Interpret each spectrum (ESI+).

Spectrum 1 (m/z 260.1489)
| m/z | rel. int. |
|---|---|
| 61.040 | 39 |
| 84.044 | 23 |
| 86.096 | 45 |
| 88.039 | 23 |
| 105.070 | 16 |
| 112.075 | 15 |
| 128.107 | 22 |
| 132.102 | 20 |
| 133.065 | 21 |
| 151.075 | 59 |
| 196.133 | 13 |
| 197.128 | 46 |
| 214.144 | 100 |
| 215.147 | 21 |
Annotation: Ion C12H22NO5+, likely [M+H]+ of C12H21NO5; structure open. Eluted at 1.1 min.
Fragment ions: m/z 84.044 C4H6NO+; m/z 86.096 C5H12N+; m/z 88.039 C3H6NO2+; m/z 105.070 C8H9+; m/z 112.075 C6H10NO+; m/z 128.107 C7H14NO+; m/z 132.102 C6H14NO2+; m/z 133.065 C9H9O+; m/z 151.075 C9H11O2+; m/z 196.133 C11H18NO2+ loss of CH2O2 + H2O; m/z 214.144 C11H20NO3+ loss of CH2O2

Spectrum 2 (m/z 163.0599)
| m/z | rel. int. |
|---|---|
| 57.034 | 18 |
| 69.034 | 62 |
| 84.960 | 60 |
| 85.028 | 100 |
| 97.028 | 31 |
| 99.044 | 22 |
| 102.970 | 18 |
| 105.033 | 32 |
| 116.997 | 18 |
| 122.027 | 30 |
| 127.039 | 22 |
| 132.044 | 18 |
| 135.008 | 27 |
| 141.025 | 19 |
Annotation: The ion is C6H11O5+. Eluted at 1.1 min.
Fragment ions: m/z 57.034 C3H5O+; m/z 69.034 C4H5O+ loss of C2H6O4; m/z 85.028 C4H5O2+ loss of C2H6O3; m/z 97.028 C5H5O2+ loss of CH6O3; m/z 99.044 C5H7O2+ loss of CH2O2 + H2O; m/z 127.039 C6H7O3+ loss of 2 H2O

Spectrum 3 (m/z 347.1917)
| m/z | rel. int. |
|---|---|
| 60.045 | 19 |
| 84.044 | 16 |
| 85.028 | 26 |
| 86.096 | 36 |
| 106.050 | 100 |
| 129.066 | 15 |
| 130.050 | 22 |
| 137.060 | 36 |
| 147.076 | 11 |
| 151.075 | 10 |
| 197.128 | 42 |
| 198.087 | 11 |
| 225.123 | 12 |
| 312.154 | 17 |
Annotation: Ion C14H27N4O6+, likely [M+NH4]+ of C14H23N3O6; structure open. Eluted at 1.1 min.
Chance of each structure: Gln-Ile-Ser, CCC(C)C(NC(=O)C(N)CCC(N)=O)C(=O)NC(CO)C(=O)O as [M+H]+, p=5%; Gln-Leu-Ser, CC(C)CC(NC(=O)C(N)CCC(N)=O)C(=O)NC(CO)C(=O)O as [M+H]+, p=5%; CC(C)CC(NC(=O)C1CCC(=O)N1)C(=O)NC(CO)C(=O)O as [M+NH4]+ (in silico), p=4%; other, p=86%
Fragment ions: m/z 60.045 C2H6NO+; m/z 84.044 C4H6NO+; m/z 85.028 C4H5O2+; m/z 86.096 C5H12N+; m/z 106.050 C3H8NO3+; m/z 129.066 C5H9N2O2+; m/z 130.050 C5H8NO3+; m/z 137.060 C8H9O2+; m/z 147.076 C5H11N2O3+; m/z 151.075 C9H11O2+; m/z 197.128 C10H17N2O2+; m/z 198.087 C8H12N3O3+; m/z 225.123 C11H17N2O3+; m/z 312.154 C14H22N3O5+ loss of H2O + NH3

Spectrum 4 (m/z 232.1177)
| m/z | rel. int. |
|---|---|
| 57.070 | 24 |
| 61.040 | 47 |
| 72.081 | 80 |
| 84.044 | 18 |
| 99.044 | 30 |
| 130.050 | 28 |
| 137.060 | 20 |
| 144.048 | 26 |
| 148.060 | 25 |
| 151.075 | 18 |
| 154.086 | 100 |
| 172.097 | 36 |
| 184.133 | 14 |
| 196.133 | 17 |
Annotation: The ion is C10H18NO5+. Eluted at 1.1 min.
Fragment ions: m/z 57.070 C4H9+; m/z 72.081 C4H10N+; m/z 84.044 C4H6NO+; m/z 99.044 C5H7O2+; m/z 130.050 C5H8NO3+; m/z 137.060 C8H9O2+ loss of C2H9NO3; m/z 148.060 C5H10NO4+ loss of C5H8O; m/z 151.075 C9H11O2+ loss of CH7NO3; m/z 154.086 C8H12NO2+ loss of C2H6O3; m/z 172.097 C8H14NO3+ loss of C2H4O2

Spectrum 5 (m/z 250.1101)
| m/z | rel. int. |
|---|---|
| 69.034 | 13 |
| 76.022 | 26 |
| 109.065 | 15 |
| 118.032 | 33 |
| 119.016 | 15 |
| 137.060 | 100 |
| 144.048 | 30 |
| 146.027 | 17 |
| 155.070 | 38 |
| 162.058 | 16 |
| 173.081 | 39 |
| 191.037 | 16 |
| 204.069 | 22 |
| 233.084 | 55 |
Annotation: Best ion formula, uncertain: C10H20NO4S+. Eluted at 1.1 min.
Fragment ions: m/z 69.034 C4H5O+; m/z 76.022 C2H6NS+; m/z 109.065 C7H9O+; m/z 118.032 C4H8NOS+; m/z 119.016 C4H7O2S+; m/z 137.060 C8H9O2+; m/z 144.048 C6H10NOS+; m/z 146.027 C5H8NO2S+; m/z 155.070 C8H11O3+ loss of C2H9NOS; m/z 162.058 C6H12NO2S+ loss of C4H8O2; m/z 173.081 C8H13O4+ loss of C2H7NS; m/z 191.037 C7H11O4S+ loss of C3H9N; m/z 204.069 C8H14NO3S+ loss of C2H6O; m/z 233.084 C10H17O4S+ loss of NH3

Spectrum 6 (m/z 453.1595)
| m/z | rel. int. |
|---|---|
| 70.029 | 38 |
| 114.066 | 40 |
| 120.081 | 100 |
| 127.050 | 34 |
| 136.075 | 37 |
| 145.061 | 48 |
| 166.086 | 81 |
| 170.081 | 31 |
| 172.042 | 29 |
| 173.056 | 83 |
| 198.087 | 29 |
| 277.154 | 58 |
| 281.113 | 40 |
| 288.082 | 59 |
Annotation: Ion C19H25N4O9+, likely [M+H]+ of C19H24N4O9; structure open. Eluted at 1.2 min.
Chance of each structure for C19H24N4O9 [M+H]+: NCC(=O)NC(CC(=O)O)C(=O)NC(CC(=O)O)C(=O)NC(Cc1ccccc1)C(=O)O (in silico), p=7%; NC(CC(=O)O)C(=O)NCC(=O)NC(CC(=O)O)C(=O)NC(Cc1ccccc1)C(=O)O (in silico), p=4%; other, p=89%
Fragment ions: m/z 70.029 C3H4NO+; m/z 114.066 C4H8N3O+; m/z 120.081 C8H10N+; m/z 127.050 C5H7N2O2+; m/z 136.075 C8H10NO+; m/z 145.061 C5H9N2O3+; m/z 166.086 C9H12NO2+; m/z 170.081 C8H12NO3+; m/z 173.056 C6H9N2O4+; m/z 198.087 C8H12N3O3+; m/z 277.154 C15H21N2O3+; m/z 281.113 C13H17N2O5+; m/z 288.082 C10H14N3O7+

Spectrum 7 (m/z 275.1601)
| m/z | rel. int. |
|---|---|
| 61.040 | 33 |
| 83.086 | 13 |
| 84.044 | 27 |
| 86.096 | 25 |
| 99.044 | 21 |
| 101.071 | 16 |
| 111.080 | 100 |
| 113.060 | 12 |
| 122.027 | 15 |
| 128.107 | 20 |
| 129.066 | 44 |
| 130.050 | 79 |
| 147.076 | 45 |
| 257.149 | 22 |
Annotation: Ion C12H23N2O5+, likely [M+H]+ of C12H22N2O5; structure open. Class: Carboxylic acids and derivatives. Eluted at 1.2 min.
Chance of each structure for C12H22N2O5 [M+H]+: N(2)-(3-hydroxy-3-methylhexanoyl)-glutamine, CCCC(C)(O)CC(=O)NC(CCC(N)=O)C(=O)O, p=6%; 5-amino-2-(3-hydroxyheptanoylamino)-5-oxopentanoic acid, CCCCC(O)CC(=O)NC(CCC(N)=O)C(=O)O (in silico), p=4%; other, p=90%
Fragment ions: m/z 83.086 C6H11+; m/z 84.044 C4H6NO+; m/z 86.096 C5H12N+; m/z 99.044 C5H7O2+; m/z 101.071 C4H9N2O+; m/z 111.080 C7H11O+; m/z 113.060 C6H9O2+; m/z 128.107 C7H14NO+; m/z 129.066 C5H9N2O2+; m/z 130.050 C5H8NO3+; m/z 147.076 C5H11N2O3+; m/z 257.149 C12H21N2O4+ loss of H2O

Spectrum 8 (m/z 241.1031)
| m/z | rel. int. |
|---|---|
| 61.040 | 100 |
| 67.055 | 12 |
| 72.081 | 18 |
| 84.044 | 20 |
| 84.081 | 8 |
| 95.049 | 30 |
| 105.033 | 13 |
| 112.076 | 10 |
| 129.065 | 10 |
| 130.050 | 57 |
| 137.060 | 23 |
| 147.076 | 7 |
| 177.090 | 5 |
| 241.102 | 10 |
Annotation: The ion is C7H17N2O7+. Another ion of the same compound would help confirm this. Eluted at 1.2 min.
Fragment ions: m/z 67.055 C5H7+; m/z 72.081 C4H10N+; m/z 84.044 C4H6NO+; m/z 84.081 C5H10N+; m/z 95.049 C6H7O+; m/z 112.076 C6H10NO+; m/z 129.065 C5H9N2O2+; m/z 130.050 C5H8NO3+; m/z 147.076 C5H11N2O3+ loss of C2H6O4; m/z 241.102 C7H17N2O7+ (precursor)

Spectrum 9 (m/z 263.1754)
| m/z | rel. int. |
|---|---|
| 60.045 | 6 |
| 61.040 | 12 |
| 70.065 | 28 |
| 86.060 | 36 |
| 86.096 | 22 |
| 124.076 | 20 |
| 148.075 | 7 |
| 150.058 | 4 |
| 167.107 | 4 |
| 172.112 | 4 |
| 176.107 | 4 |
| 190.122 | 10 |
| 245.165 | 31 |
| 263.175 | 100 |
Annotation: Best ion formula, uncertain: C15H23N2O2+. Eluted at 1.2 min.
Fragment ions: m/z 60.045 C2H6NO+; m/z 70.065 C4H8N+; m/z 86.060 C4H8NO+; m/z 86.096 C5H12N+; m/z 124.076 C7H10NO+; m/z 148.075 C9H10NO+; m/z 167.107 C10H15O2+ loss of C5H8N2; m/z 172.112 C12H14N+ loss of C3H9NO2; m/z 176.107 C11H14NO+ loss of C4H9NO; m/z 190.122 C12H16NO+ loss of C3H7NO; m/z 245.165 C15H21N2O+ loss of H2O; m/z 263.175 C15H23N2O2+ (precursor)

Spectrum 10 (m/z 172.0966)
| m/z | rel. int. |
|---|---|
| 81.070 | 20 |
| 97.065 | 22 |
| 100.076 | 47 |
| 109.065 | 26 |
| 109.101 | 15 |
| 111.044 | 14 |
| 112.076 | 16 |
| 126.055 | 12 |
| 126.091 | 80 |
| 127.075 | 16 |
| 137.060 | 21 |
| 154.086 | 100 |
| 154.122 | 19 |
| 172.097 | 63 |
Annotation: The ion is C8H14NO3+. Eluted at 1.2 min.
Fragment ions: m/z 81.070 C6H9+ loss of C2H5NO3; m/z 97.065 C6H9O+ loss of C2H5NO2; m/z 100.076 C5H10NO+ loss of C3H4O2; m/z 109.065 C7H9O+ loss of CH5NO2; m/z 111.044 C6H7O2+ loss of C2H7NO; m/z 112.076 C6H10NO+ loss of C2H4O2; m/z 126.055 C6H8NO2+ loss of C2H6O; m/z 126.091 C7H12NO+ loss of CH2O2; m/z 127.075 C7H11O2+ loss of CH3NO; m/z 137.060 C8H9O2+ loss of H2O + NH3; m/z 154.086 C8H12NO2+ loss of H2O; m/z 172.097 C8H14NO3+ (precursor)

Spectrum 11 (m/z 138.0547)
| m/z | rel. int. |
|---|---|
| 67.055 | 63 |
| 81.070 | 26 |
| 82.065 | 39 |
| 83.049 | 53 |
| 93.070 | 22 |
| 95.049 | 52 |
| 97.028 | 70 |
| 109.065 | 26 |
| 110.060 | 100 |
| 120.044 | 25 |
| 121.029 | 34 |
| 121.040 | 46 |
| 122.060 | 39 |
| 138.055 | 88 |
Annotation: The ion is C7H8NO2+. Eluted at 1.2 min.
Fragment ions: m/z 67.055 C5H7+ loss of C2HNO2; m/z 82.065 C5H8N+ loss of C2O2; m/z 83.049 C5H7O+ loss of C2HNO; m/z 95.049 C6H7O+ loss of HNCO; m/z 97.028 C5H5O2+ loss of C2H3N; m/z 110.060 C6H8NO+ loss of CO; m/z 120.044 C7H6NO+ loss of H2O; m/z 121.029 C7H5O2+ loss of NH3; m/z 138.055 C7H8NO2+ (precursor)

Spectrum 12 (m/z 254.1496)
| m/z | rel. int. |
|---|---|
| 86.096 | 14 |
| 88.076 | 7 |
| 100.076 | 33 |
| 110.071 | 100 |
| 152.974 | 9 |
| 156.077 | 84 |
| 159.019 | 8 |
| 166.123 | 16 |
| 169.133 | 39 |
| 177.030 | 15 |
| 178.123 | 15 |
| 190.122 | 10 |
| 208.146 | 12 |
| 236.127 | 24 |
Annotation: C12H19N3O3, [M+H]+: C(=O)(O)C(Cc1c[nH]cn1)NC(=O)CCCCC or an isomer (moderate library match). Eluted at 1.2 min.
Fragment ions: m/z 86.096 C5H12N+; m/z 100.076 C5H10NO+; m/z 110.071 C5H8N3+; m/z 156.077 C6H10N3O2+ loss of C6H10O; m/z 169.133 C9H17N2O+ loss of C3H3NO2

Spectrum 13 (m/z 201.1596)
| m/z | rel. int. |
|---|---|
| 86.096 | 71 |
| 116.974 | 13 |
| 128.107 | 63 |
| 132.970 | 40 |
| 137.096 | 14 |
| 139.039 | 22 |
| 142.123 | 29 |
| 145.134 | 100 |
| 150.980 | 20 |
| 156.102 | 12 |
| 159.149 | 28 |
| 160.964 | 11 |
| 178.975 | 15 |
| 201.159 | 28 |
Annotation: Ion C10H21N2O2+, likely [M+H]+ of C10H20N2O2; structure open. Class: Carboxylic acids and derivatives. Eluted at 1.2 min.
Fragment ions: m/z 86.096 C5H12N+; m/z 128.107 C7H14NO+ loss of C3H7NO; m/z 137.096 C9H13O+ loss of CH8N2O; m/z 142.123 C8H16NO+ loss of C2H5NO; m/z 145.134 C7H17N2O+ loss of C3H4O; m/z 156.102 C8H14NO2+ loss of C2H7N; m/z 159.149 C8H19N2O+ loss of C2H2O; m/z 201.159 C10H21N2O2+ (precursor)

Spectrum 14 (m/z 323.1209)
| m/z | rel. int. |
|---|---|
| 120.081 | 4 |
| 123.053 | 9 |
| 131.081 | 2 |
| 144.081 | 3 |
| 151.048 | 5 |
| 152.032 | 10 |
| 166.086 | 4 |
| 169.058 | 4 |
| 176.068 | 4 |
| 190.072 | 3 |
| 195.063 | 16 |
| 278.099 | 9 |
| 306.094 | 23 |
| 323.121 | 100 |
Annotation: Ion C13H20N2NaO6+, likely [M+Na]+ of C13H20N2O6; structure open. Class: Carboxylic acids and derivatives. Eluted at 1.2 min.
Fragment ions: m/z 120.081 C8H10N+; m/z 123.053 C4H8N2NaO+; m/z 131.081 C5H11N2O2+; m/z 144.081 C10H10N+; m/z 151.048 C5H8N2NaO2+; m/z 152.032 C5H7NNaO3+; m/z 166.086 C9H12NO2+; m/z 169.058 C5H10N2NaO3+; m/z 176.068 C8H11NNaO2+; m/z 195.063 C8H12NaO4+; m/z 278.099 C12H17NNaO5+ loss of CH3NO; m/z 306.094 C13H17NNaO6+ loss of NH3; m/z 323.121 C13H20N2NaO6+ (precursor)

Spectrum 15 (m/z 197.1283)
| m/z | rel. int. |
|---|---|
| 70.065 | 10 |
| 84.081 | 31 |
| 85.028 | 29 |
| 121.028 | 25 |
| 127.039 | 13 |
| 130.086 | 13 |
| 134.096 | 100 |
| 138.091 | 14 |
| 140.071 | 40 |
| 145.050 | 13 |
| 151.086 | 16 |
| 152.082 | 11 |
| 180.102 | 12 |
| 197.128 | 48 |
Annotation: The ion is best explained as C10H17N2O2+. Eluted at 1.3 min.
Fragment ions: m/z 70.065 C4H8N+; m/z 84.081 C5H10N+; m/z 85.028 C4H5O2+; m/z 130.086 C6H12NO2+ loss of C4H5N; m/z 134.096 C9H12N+ loss of CH5NO2; m/z 138.091 C8H12NO+ loss of C2H5NO; m/z 140.071 C7H10NO2+ loss of C3H7N; m/z 151.086 C8H11N2O+ loss of C2H6O; m/z 180.102 C10H14NO2+ loss of NH3; m/z 197.128 C10H17N2O2+ (precursor)

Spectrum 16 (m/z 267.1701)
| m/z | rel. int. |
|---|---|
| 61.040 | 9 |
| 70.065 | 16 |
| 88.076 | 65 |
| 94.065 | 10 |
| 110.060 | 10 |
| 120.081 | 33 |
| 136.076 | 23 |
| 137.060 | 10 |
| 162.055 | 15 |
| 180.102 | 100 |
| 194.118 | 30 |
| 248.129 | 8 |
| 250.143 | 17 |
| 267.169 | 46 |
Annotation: Ion C14H23N2O3+, likely [M+H]+ of C14H22N2O3; structure open. Eluted at 1.3 min.
Fragment ions: m/z 70.065 C4H8N+; m/z 88.076 C4H10NO+; m/z 94.065 C6H8N+; m/z 110.060 C6H8NO+; m/z 120.081 C8H10N+; m/z 136.076 C8H10NO+; m/z 137.060 C8H9O2+; m/z 180.102 C10H14NO2+ loss of C4H9NO; m/z 194.118 C11H16NO2+ loss of C3H7NO; m/z 250.143 C14H20NO3+ loss of NH3; m/z 267.169 C14H23N2O3+ (precursor)

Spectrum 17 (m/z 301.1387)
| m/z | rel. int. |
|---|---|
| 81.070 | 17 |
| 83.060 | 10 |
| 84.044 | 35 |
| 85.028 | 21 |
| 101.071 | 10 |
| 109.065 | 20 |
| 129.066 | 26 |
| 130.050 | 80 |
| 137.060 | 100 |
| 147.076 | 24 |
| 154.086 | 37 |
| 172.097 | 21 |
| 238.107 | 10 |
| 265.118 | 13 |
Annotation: Ion C13H21N2O6+, likely [M+H]+ of C13H20N2O6; structure open. Class: Carboxylic acids and derivatives. Eluted at 1.3 min.
Fragment ions: m/z 81.070 C6H9+; m/z 83.060 C4H7N2+; m/z 84.044 C4H6NO+; m/z 85.028 C4H5O2+; m/z 101.071 C4H9N2O+; m/z 109.065 C7H9O+; m/z 129.066 C5H9N2O2+; m/z 130.050 C5H8NO3+; m/z 137.060 C8H9O2+; m/z 147.076 C5H11N2O3+; m/z 154.086 C8H12NO2+; m/z 172.097 C8H14NO3+; m/z 238.107 C12H16NO4+ loss of CH5NO2; m/z 265.118 C13H17N2O4+ loss of 2 H2O

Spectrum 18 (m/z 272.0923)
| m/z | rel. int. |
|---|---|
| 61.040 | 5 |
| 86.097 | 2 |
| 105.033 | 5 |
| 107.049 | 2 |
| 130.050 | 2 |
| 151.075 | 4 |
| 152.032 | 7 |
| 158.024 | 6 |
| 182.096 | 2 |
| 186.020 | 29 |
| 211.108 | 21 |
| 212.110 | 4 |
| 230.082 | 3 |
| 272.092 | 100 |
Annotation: Ion C10H19NNaO4S+, likely [M+Na]+ of C10H19NO4S; structure open. Class: Carboxylic acids and derivatives. Eluted at 1.3 min.
Chance of each structure for C10H19NO4S [M+Na]+: N-acetylfelinine*, CC(=O)NC(CSC(C)(C)CCO)C(=O)O, p=38%; other, p=62%
Fragment ions: m/z 86.097 C5H12N+; m/z 105.033 C7H5O+; m/z 107.049 C7H7O+; m/z 130.050 C5H8NO3+; m/z 151.075 C9H11O2+; m/z 152.032 C5H7NNaO3+; m/z 158.024 C4H9NNaO2S+; m/z 182.096 C8H17NNaS+ loss of C2H2O4; m/z 186.020 C5H9NNaO3S+ loss of C5H10O; m/z 230.082 C8H17NNaO3S+ loss of C2H2O; m/z 272.092 C10H19NNaO4S+ (precursor)

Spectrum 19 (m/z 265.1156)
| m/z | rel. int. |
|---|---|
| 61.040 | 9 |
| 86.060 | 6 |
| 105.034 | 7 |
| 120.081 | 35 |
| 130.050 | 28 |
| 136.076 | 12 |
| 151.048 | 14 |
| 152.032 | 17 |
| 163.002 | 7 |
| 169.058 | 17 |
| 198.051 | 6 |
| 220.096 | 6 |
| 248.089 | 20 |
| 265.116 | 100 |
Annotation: Ion C11H18N2NaO4+, likely [M+Na]+ of C11H18N2O4; structure open. Class: Carboxylic acids and derivatives. Eluted at 1.3 min.
Chance of each structure for C11H18N2O4 [M+Na]+: 5-amino-2-(hex-2-enoylamino)-5-oxopentanoic acid, CCCC=CC(=O)NC(CCC(N)=O)C(=O)O (in silico), p=11%; other, p=89%
Fragment ions: m/z 86.060 C4H8NO+; m/z 105.034 C7H5O+; m/z 120.081 C8H10N+; m/z 130.050 C5H8NO3+; m/z 136.076 C8H10NO+; m/z 151.048 C5H8N2NaO2+; m/z 152.032 C5H7NNaO3+; m/z 169.058 C5H10N2NaO3+ loss of C6H8O; m/z 248.089 C11H15NNaO4+ loss of NH3; m/z 265.116 C11H18N2NaO4+ (precursor)

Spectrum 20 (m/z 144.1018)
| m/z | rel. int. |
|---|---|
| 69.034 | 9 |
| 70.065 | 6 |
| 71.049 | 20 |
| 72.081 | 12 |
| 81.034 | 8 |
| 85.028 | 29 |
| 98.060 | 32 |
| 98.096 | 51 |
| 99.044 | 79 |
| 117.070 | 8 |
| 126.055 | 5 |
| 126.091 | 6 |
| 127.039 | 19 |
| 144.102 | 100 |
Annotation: The ion is C7H14NO2+. Eluted at 1.4 min.
Fragment ions: m/z 69.034 C4H5O+ loss of C3H9NO; m/z 70.065 C4H8N+ loss of C3H6O2; m/z 71.049 C4H7O+ loss of C3H7NO; m/z 72.081 C4H10N+ loss of C3H4O2; m/z 81.034 C5H5O+ loss of C2H9NO; m/z 85.028 C4H5O2+ loss of C3H9N; m/z 98.060 C5H8NO+ loss of C2H6O; m/z 98.096 C6H12N+ loss of CH2O2; m/z 99.044 C5H7O2+ loss of C2H7N; m/z 126.091 C7H12NO+ loss of H2O; m/z 144.102 C7H14NO2+ (precursor)

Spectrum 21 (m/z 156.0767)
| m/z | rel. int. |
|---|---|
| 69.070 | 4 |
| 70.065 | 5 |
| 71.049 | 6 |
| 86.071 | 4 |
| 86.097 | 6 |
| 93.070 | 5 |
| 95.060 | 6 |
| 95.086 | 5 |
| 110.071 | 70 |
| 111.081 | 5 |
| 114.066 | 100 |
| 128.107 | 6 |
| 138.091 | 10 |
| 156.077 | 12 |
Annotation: Ion C6H10N3O2+, likely [M+H]+ of C6H9N3O2; structure open. Eluted at 1.4 min.
Chance of each structure for C6H9N3O2 [M+H]+: histidine, NC(Cc1c[nH]cn1)C(=O)O, p=48%; other, p=52%
Fragment ions: m/z 69.070 C5H9+ loss of CHN3O2; m/z 70.065 C4H8N+ loss of C2H2N2O2; m/z 71.049 C4H7O+ loss of C2H3N3O; m/z 86.071 C3H8N3+ loss of C3H2O2; m/z 95.060 C5H7N2+ loss of CH3NO2; m/z 110.071 C5H8N3+ loss of CH2O2; m/z 114.066 C4H8N3O+ loss of C2H2O; m/z 156.077 C6H10N3O2+ (precursor)

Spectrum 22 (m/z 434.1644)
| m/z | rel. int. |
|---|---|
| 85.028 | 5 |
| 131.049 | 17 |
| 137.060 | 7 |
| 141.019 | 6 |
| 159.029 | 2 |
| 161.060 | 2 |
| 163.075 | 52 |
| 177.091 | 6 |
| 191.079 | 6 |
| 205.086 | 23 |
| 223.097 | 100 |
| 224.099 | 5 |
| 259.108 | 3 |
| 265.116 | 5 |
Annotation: Ion C18H28NO11+, likely [M+NH4]+ of C18H24O11; structure open. Eluted at 1.4 min.
Fragment ions: m/z 85.028 C4H5O2+; m/z 131.049 C9H7O+; m/z 137.060 C8H9O2+; m/z 141.019 C6H5O4+; m/z 163.075 C10H11O2+; m/z 177.091 C11H13O2+; m/z 205.086 C12H13O3+; m/z 223.097 C12H15O4+

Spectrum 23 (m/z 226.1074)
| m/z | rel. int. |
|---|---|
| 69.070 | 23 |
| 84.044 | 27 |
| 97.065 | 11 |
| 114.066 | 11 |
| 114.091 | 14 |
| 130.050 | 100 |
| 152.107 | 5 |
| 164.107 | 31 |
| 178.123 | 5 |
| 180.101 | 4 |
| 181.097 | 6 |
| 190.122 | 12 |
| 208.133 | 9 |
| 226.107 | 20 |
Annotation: The ion is C11H16NO4+. Class: Carboxylic acids and derivatives. Eluted at 1.4 min.
Fragment ions: m/z 69.070 C5H9+; m/z 84.044 C4H6NO+; m/z 97.065 C6H9O+; m/z 114.091 C6H12NO+; m/z 130.050 C5H8NO3+ loss of C6H8O; m/z 152.107 C9H14NO+ loss of C2H2O3; m/z 164.107 C10H14NO+ loss of CH2O3; m/z 180.101 C10H14NO2+ loss of CH2O2; m/z 226.107 C11H16NO4+ (precursor)

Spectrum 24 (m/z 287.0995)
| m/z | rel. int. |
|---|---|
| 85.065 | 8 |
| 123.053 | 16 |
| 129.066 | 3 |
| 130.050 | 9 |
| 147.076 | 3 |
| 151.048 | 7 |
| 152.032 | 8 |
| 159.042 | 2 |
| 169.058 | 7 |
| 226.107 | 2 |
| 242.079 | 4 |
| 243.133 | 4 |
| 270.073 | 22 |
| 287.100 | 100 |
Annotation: Best structure, with high confidence: Phenylacetylglutamine, NC(=O)CCC(NC(=O)Cc1ccccc1)C(=O)O (C13H16N2O4, [M+Na]+). Class: Carboxylic acids and derivatives. Eluted at 1.5 min.
Chance of each structure for C13H16N2O4 [M+Na]+: Phenylacetylglutamine, NC(=O)CCC(NC(=O)Cc1ccccc1)C(=O)O, p=91%; other, p=9%
Fragment ions: m/z 85.065 C5H9O+; m/z 123.053 C4H8N2NaO+; m/z 129.066 C5H9N2O2+; m/z 130.050 C5H8NO3+; m/z 147.076 C5H11N2O3+; m/z 151.048 C5H8N2NaO2+; m/z 152.032 C5H7NNaO3+; m/z 159.042 C8H8NaO2+; m/z 169.058 C5H10N2NaO3+; m/z 242.079 C12H13NNaO3+ loss of CH3NO; m/z 270.073 C13H13NNaO4+ loss of NH3; m/z 287.100 C13H16N2NaO4+ (precursor)

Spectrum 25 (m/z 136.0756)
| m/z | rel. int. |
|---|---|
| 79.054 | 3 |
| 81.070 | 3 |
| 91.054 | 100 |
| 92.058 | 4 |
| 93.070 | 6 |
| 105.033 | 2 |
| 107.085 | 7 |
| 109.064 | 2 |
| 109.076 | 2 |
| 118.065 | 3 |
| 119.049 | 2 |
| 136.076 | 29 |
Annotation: The ion is C8H10NO+. Eluted at 1.5 min.
Fragment ions: m/z 91.054 C7H7+ loss of CH3NO; m/z 93.070 C7H9+ loss of HNCO; m/z 136.076 C8H10NO+ (precursor)

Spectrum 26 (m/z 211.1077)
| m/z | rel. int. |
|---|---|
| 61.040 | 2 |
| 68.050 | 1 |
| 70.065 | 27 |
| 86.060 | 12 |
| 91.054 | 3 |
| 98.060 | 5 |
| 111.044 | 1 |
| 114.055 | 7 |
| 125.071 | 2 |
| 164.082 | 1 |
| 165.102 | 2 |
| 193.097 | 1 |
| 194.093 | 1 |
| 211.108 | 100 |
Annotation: The ion is C10H15N2O3+. Class: Carboxylic acids and derivatives. Eluted at 1.5 min.
Chance of each structure for C10H14N2O3 [M+H]+: Cyclic-Pro-hyp, O=C1C2CC(O)CN2C(=O)C2CCCN12, p=28%; Pelopurin A, O=C1C2CCCN2C(=O)C2(O)CCCN12, p=4%; O=C1C2C(O)CCN2C(=O)C2CCCN12 (in silico), p=4%; other, p=64%
Fragment ions: m/z 70.065 C4H8N+; m/z 86.060 C4H8NO+; m/z 91.054 C7H7+; m/z 98.060 C5H8NO+; m/z 114.055 C5H8NO2+ loss of C5H7NO; m/z 125.071 C6H9N2O+ loss of C4H6O2; m/z 165.102 C9H13N2O+ loss of CH2O2; m/z 211.108 C10H15N2O3+ (precursor)

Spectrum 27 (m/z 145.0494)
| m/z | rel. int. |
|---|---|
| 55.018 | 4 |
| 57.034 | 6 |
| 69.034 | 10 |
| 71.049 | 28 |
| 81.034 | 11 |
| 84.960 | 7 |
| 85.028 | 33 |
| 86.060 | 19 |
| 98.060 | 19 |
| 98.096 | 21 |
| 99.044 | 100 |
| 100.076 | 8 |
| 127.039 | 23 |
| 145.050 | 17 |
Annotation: The ion is C6H9O4+. Eluted at 1.5 min.
Fragment ions: m/z 55.018 C3H3O+ loss of C3H6O3; m/z 57.034 C3H5O+ loss of C3H4O3; m/z 69.034 C4H5O+ loss of C2H4O3; m/z 71.049 C4H7O+ loss of C2H2O3; m/z 81.034 C5H5O+ loss of CH2O2 + H2O; m/z 85.028 C4H5O2+ loss of C2H4O2; m/z 99.044 C5H7O2+ loss of CH2O2; m/z 127.039 C6H7O3+ loss of H2O; m/z 145.050 C6H9O4+ (precursor)

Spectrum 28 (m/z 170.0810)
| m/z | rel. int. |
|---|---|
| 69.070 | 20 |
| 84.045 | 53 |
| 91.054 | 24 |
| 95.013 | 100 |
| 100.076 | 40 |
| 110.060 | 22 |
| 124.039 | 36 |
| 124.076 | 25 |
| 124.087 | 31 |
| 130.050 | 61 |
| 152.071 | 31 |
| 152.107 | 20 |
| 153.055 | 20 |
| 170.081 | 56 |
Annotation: The ion is C8H12NO3+. Eluted at 1.5 min.
Fragment ions: m/z 69.070 C5H9+; m/z 84.045 C4H6NO+ loss of C4H6O2; m/z 91.054 C7H7+ loss of CH5NO3; m/z 95.013 C5H3O2+ loss of C3H9NO; m/z 100.076 C5H10NO+ loss of C3H2O2; m/z 110.060 C6H8NO+ loss of C2H4O2; m/z 124.039 C6H6NO2+ loss of C2H6O; m/z 124.076 C7H10NO+ loss of CH2O2; m/z 130.050 C5H8NO3+ loss of C3H4; m/z 152.071 C8H10NO2+ loss of H2O; m/z 153.055 C8H9O3+ loss of NH3; m/z 170.081 C8H12NO3+ (precursor)

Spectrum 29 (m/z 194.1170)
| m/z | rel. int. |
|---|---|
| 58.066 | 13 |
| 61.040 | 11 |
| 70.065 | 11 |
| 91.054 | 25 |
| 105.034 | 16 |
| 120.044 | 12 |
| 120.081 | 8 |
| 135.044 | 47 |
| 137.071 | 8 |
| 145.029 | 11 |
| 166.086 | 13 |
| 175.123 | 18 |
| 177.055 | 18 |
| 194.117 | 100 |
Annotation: The ion is C11H16NO2+. Eluted at 1.6 min.
Fragment ions: m/z 58.066 C3H8N+; m/z 70.065 C4H8N+; m/z 91.054 C7H7+; m/z 105.034 C7H5O+ loss of C4H11NO; m/z 120.044 C7H6NO+ loss of C4H10O; m/z 120.081 C8H10N+ loss of C3H6O2; m/z 135.044 C8H7O2+ loss of C3H9N; m/z 166.086 C9H12NO2+ loss of C2H4; m/z 194.117 C11H16NO2+ (precursor)

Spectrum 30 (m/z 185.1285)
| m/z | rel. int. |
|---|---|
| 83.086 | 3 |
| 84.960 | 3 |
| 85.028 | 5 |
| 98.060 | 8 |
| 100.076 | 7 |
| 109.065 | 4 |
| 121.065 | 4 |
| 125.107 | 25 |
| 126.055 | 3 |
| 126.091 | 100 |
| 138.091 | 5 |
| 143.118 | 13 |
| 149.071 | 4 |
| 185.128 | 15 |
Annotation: The ion is C9H17N2O2+. Eluted at 1.6 min.
Fragment ions: m/z 85.028 C4H5O2+; m/z 98.060 C5H8NO+ loss of C4H9NO; m/z 100.076 C5H10NO+ loss of C4H7NO; m/z 121.065 C8H9O+ loss of CH8N2O; m/z 125.107 C7H13N2+ loss of C2H4O2; m/z 126.091 C7H12NO+ loss of C2H5NO; m/z 138.091 C8H12NO+ loss of CH5NO; m/z 143.118 C7H15N2O+ loss of C2H2O; m/z 185.128 C9H17N2O2+ (precursor)

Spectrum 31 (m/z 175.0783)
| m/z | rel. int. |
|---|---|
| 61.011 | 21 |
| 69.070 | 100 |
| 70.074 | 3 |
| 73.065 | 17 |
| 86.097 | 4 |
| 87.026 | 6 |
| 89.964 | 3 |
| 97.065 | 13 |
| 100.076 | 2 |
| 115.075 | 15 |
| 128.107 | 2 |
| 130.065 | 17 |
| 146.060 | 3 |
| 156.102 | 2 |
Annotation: The ion is C8H15O2S+. Eluted at 1.7 min.
Fragment ions: m/z 61.011 C2H5S+; m/z 69.070 C5H9+; m/z 73.065 C4H9O+; m/z 87.026 C4H7S+ loss of C4H8O2; m/z 97.065 C6H9O+ loss of C2H6OS; m/z 115.075 C6H11O2+ loss of C2H4S

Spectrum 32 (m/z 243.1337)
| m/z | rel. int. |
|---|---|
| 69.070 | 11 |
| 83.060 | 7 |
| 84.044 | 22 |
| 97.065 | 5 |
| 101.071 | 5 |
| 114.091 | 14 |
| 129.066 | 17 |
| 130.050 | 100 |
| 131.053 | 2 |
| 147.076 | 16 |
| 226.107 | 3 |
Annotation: The ion is C11H19N2O4+. Class: Carboxylic acids and derivatives. Eluted at 1.7 min.
Fragment ions: m/z 69.070 C5H9+; m/z 83.060 C4H7N2+; m/z 84.044 C4H6NO+; m/z 97.065 C6H9O+; m/z 101.071 C4H9N2O+; m/z 114.091 C6H12NO+; m/z 129.066 C5H9N2O2+; m/z 130.050 C5H8NO3+; m/z 147.076 C5H11N2O3+ loss of C6H8O

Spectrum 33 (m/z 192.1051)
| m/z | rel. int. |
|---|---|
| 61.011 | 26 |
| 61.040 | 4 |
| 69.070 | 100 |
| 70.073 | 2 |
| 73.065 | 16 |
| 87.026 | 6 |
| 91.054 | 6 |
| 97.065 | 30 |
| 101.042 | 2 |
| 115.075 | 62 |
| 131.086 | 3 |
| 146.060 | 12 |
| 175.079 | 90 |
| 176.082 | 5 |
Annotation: The ion is C8H18NO2S+. Eluted at 1.7 min.
Fragment ions: m/z 61.011 C2H5S+; m/z 69.070 C5H9+; m/z 73.065 C4H9O+; m/z 87.026 C4H7S+; m/z 91.054 C7H7+; m/z 97.065 C6H9O+ loss of C2H9NOS; m/z 115.075 C6H11O2+ loss of C2H7NS; m/z 175.079 C8H15O2S+ loss of NH3

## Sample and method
Source: Homo sapiens
Acquired on: Q Exactive
Sample: clinical group: type 1 diabetes, overweight; material: urine; method: C18 RP-UHPLC, positive mode, Q Exactive
Title: IIN - Seed Urine Data
